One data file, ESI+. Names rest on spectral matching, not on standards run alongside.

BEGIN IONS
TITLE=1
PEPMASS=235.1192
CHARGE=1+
70.0651 294 C4H8N+ (loss of C7H7N3O2)
82.0525 160
83.0603 194 C4H7N2+ (loss of C7H8N2O2)
84.0438 58
93.0436 94
110.0708 999 C5H8N3+ (loss of C6H7NO2)
128.0482 60
129.1028 82
130.0492 61
146.0598 57
162.1015 163
207.1257 68
217.1079 63 C11H13N4O+ (loss of H2O)
235.1196 712 C11H15N4O2+ precursor
END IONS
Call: C11H14N4O2, [M+H]+: Cyclo(his-pro) or an isomer (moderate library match). O=C1NC(Cc2cnc[nH]2)C(=O)N2CCCC12. Elutes at 1.7 min.

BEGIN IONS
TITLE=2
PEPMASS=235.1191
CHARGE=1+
70.0650 513 C4H8N+ (loss of C7H7N3O2)
71.0679 67
82.0516 75
83.0602 284 C4H7N2+ (loss of C7H8N2O2)
84.0809 86
91.0552 112
93.0452 171 C5H5N2+ (loss of C6H10N2O2)
110.0719 842 C5H8N3+ (loss of C6H7NO2)
138.0653 65
146.0596 281
162.1040 98
166.0641 63
207.1243 132 C10H15N4O+ (loss of CO)
235.1203 999 C11H15N4O2+ precursor
END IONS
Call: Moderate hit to Cyclo(his-pro), O=C1NC(Cc2cnc[nH]2)C(=O)N2CCCC12; C11H14N4O2 as [M+H]+. The formula is firmer than the structure. Elutes at 1.7 min.

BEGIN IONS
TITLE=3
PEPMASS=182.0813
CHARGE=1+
69.0324 76
77.0374 387
91.0548 463 C7H7+ (loss of C2H5NO3)
95.0500 146 C6H7O+ (loss of C3H5NO2)
105.0441 211
107.0497 148 C7H7O+ (loss of C2H5NO2)
119.0490 401 C8H7O+ (loss of CH5NO2)
120.0532 132
123.0446 983 C7H7O2+ (loss of C2H5NO)
136.0762 999 C8H10NO+ (loss of CH2O2)
137.0598 140
147.0441 277 C9H7O2+ (loss of H2O + NH3)
150.1004 104
165.0568 158
END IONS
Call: C9H11NO3, [M+H]+: Tyrosine or an isomer (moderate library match). NC(Cc1ccc(O)cc1)C(=O)O. Elutes at 1.7 min.

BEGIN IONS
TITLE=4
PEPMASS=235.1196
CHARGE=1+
58.9937 115
70.0650 504 C4H8N+ (loss of C7H7N3O2)
81.0449 112 C4H5N2+ (loss of C7H10N2O2)
82.0521 335
83.0605 242 C4H7N2+ (loss of C7H8N2O2)
86.0048 107
93.0453 196 C5H5N2+ (loss of C6H10N2O2)
102.1124 95
110.0715 979 C5H8N3+ (loss of C6H7NO2)
128.0499 110
162.1022 147 C9H12N3+ (loss of C2H3NO2)
166.0603 240
217.1085 130 C11H13N4O+ (loss of H2O)
235.1196 999 C11H15N4O2+ precursor
END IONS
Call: Level 3: C11H14N4O2 | [M+H]+ | Cyclo(his-pro) or isomer | O=C1NC(Cc2cnc[nH]2)C(=O)N2CCCC12. Elutes at 1.7 min.

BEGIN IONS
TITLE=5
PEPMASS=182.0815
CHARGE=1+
65.0379 74 C5H5+ (loss of C4H7NO3)
77.0381 105 C6H5+ (loss of C3H7NO3)
84.0452 62
86.0962 77
91.0553 256 C7H7+ (loss of C2H5NO3)
97.9686 60
105.0451 110
119.0495 213 C8H7O+ (loss of CH5NO2)
123.0442 319 C7H7O2+ (loss of C2H5NO)
136.0760 999 C8H10NO+ (loss of CH2O2)
137.0800 58
147.0447 54 C9H7O2+ (loss of H2O + NH3)
148.0495 57
165.0542 181 C9H9O3+ (loss of NH3)
END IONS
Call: Level 3: C9H11NO3 | [M+H]+ | Tyrosine or isomer | NC(Cc1ccc(O)cc1)C(=O)O. Elutes at 1.7 min.

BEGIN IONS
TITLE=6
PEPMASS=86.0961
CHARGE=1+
45.0536 50
53.0136 44
54.0093 33
56.0499 131 C3H6N+ (loss of C2H6)
57.0570 453
58.0652 113 C3H8N+ (loss of C2H4)
68.9135 27
69.0703 294 C5H9+ (loss of NH3)
70.0503 18
70.0644 93 C4H8N+ (loss of CH4)
86.0958 999 C5H12N+ precursor
END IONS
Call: C5H12N+; most likely C5H11N as [M+H]+. No structure assigned. Elutes at 1.6 min.
Chance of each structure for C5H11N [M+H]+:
- pentan-2-imine, CCCC(C)=N, p=0.06
- 2-methylbutan-1-imine, CCC(C)C=N, p=0.06
- something else, p=0.88

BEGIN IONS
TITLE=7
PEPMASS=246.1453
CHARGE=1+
55.0538 57 C4H7+ (loss of C6H13N3O4)
69.0692 62 C5H9+ (loss of C5H11N3O4)
72.0805 364 C4H10N+ (loss of C6H10N2O4)
74.0241 37
84.0444 184 C4H6NO+ (loss of C6H14N2O3)
84.0803 99 C5H10N+ (loss of C5H10N2O4)
86.0961 999 C5H12N+ (loss of C5H8N2O4)
116.0708 92 C5H10NO2+ (loss of C5H10N2O2)
130.0503 33
133.0604 219 C4H9N2O3+ (loss of C6H11NO)
134.0448 55 C4H8NO4+ (loss of C6H12N2)
139.0506 32
148.0605 82 C5H10NO4+ (loss of C5H10N2)
183.1133 44 C9H15N2O2+ (loss of CH5NO2)
END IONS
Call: C10H20N3O4+; most likely C10H19N3O4 as [M+H]+. No structure assigned. Elutes at 1.7 min.
Chance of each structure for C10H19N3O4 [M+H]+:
- Ile-Asn, CCC(C)C(N)C(=O)NC(CC(N)=O)C(=O)O, p=0.30
- leucylasparagine, CC(C)CC(N)C(=O)NC(CC(N)=O)C(=O)O, p=0.10
- something else, p=0.60

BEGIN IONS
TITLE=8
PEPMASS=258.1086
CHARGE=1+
56.0500 223 C3H6N+
70.0641 145
84.0441 999 C4H6NO+ (loss of C6H10N2O4)
84.0808 279 C5H10N+ (loss of C5H6N2O5)
85.0409 121
102.0553 116 C4H8NO2+ (loss of C6H8N2O3)
110.0755 134
128.0710 160 C6H10NO2+ (loss of C4H6N2O3)
130.0505 442 C5H8NO3+ (loss of C5H8N2O2)
130.0859 189 C6H12NO2+ (loss of C4H4N2O3)
198.1740 124
216.0547 110
222.1209 155
241.0835 155
END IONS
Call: Composition C10H16N3O5+; not identified further. Elutes at 1.7 min.

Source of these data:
Organism or sample type: Pseudomonas aeruginosa
Acquired on: timsTOF Pro
Time: grown to OD600 about 2
Extract: methanol
Medium: LB medium
Material: bacterial cell pellet
Strain: isolate F2059
Method: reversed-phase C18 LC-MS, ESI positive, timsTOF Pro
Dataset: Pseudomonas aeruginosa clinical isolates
Keywords: Pseudomonas aeruginosa
Accession: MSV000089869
